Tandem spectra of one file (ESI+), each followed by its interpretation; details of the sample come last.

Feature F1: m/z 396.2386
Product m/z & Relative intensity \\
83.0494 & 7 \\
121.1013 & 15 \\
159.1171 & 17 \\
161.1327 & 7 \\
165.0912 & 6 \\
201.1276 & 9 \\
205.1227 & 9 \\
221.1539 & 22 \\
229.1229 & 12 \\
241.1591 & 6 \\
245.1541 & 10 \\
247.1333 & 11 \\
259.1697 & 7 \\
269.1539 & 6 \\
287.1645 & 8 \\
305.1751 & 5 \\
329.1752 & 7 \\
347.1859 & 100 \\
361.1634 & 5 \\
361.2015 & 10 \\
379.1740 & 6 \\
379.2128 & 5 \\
Likely formula C21H30O6 ([M+NH4]+, ion C21H34NO6+). (p = 0.99). Observed at 508 s.
Fragment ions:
  m/z 83.0494 C5H7O+
  m/z 121.1013 C9H13+
  m/z 159.1171 C12H15+
  m/z 161.1327 C12H17+
  m/z 165.0912 C10H13O2+
  m/z 201.1276 C14H17O+
  m/z 205.1227 C13H17O2+
  m/z 221.1539 C14H21O2+
  m/z 245.1541 C16H21O2+
  m/z 247.1333 C15H19O3+
  m/z 259.1697 C17H23O2+
  m/z 269.1539 C18H21O2+
  m/z 287.1645 C18H23O3+
  m/z 305.1751 C18H25O4+ loss of C3H9NO2
  m/z 329.1752 C20H25O4+ loss of CH9NO2
  m/z 347.1859 C20H27O5+ loss of CH7NO
  m/z 361.2015 C21H29O5+ loss of H2O + NH3
  m/z 379.2128 C21H31O6+ loss of NH3

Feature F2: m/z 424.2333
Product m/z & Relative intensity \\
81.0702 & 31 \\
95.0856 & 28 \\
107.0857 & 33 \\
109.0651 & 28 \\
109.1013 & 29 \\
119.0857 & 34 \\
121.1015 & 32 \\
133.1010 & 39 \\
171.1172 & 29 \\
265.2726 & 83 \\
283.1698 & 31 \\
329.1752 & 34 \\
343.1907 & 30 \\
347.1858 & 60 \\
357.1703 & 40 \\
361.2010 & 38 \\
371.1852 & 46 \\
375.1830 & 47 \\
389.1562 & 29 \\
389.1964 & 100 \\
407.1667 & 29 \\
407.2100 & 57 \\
Likely formula C22H30O7 ([M+NH4]+, ion C22H34NO7+). (p = 0.96). Observed at 509 s.
Fragment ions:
  m/z 81.0702 C6H9+
  m/z 95.0856 C7H11+
  m/z 107.0857 C8H11+
  m/z 109.0651 C7H9O+
  m/z 109.1013 C8H13+
  m/z 119.0857 C9H11+
  m/z 121.1015 C9H13+
  m/z 133.1010 C10H13+
  m/z 171.1172 C13H15+
  m/z 283.1698 C19H23O2+
  m/z 329.1752 C20H25O4+ loss of C2H9NO3
  m/z 343.1907 C21H27O4+ loss of CH7NO3
  m/z 347.1858 C20H27O5+ loss of C2H7NO2
  m/z 357.1703 C21H25O5+ loss of CH9NO2
  m/z 361.2010 C21H29O5+ loss of CH5NO2
  m/z 371.1852 C22H27O5+ loss of 2 H2O + NH3
  m/z 389.1964 C22H29O6+ loss of H2O + NH3

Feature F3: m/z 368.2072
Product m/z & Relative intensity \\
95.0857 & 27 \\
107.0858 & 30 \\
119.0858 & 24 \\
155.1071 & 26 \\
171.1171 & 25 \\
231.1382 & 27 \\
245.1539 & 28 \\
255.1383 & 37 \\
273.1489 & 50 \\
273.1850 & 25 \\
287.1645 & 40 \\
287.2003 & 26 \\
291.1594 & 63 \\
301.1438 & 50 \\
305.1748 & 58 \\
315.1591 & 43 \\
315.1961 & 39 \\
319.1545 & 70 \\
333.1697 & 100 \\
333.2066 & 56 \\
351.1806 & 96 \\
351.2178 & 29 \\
Likely formula C19H26O6 ([M+NH4]+, ion C19H30NO6+). (p = 0.95). Observed at 509 s.
Fragment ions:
  m/z 95.0857 C7H11+
  m/z 107.0858 C8H11+
  m/z 119.0858 C9H11+
  m/z 155.1071 C9H15O2+
  m/z 171.1171 C13H15+
  m/z 231.1382 C15H19O2+
  m/z 245.1539 C16H21O2+
  m/z 255.1383 C17H19O2+
  m/z 273.1489 C17H21O3+ loss of C2H9NO3
  m/z 273.1850 C18H25O2+ loss of CH5NO4
  m/z 287.1645 C18H23O3+ loss of CH7NO3
  m/z 291.1594 C17H23O4+ loss of C2H7NO2
  m/z 301.1438 C18H21O4+ loss of CH9NO2
  m/z 305.1748 C18H25O4+ loss of CH5NO2
  m/z 315.1591 C19H23O4+ loss of 2 H2O + NH3
  m/z 319.1545 C18H23O5+ loss of CH7NO
  m/z 333.1697 C19H25O5+ loss of H2O + NH3
  m/z 351.1806 C19H27O6+ loss of NH3

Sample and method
Source given for the study: Ocean Environmental Samples
MS platform: Q Exactive
Study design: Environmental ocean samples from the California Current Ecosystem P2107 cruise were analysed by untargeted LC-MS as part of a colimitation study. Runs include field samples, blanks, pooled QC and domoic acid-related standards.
Method: Q Exactive
Data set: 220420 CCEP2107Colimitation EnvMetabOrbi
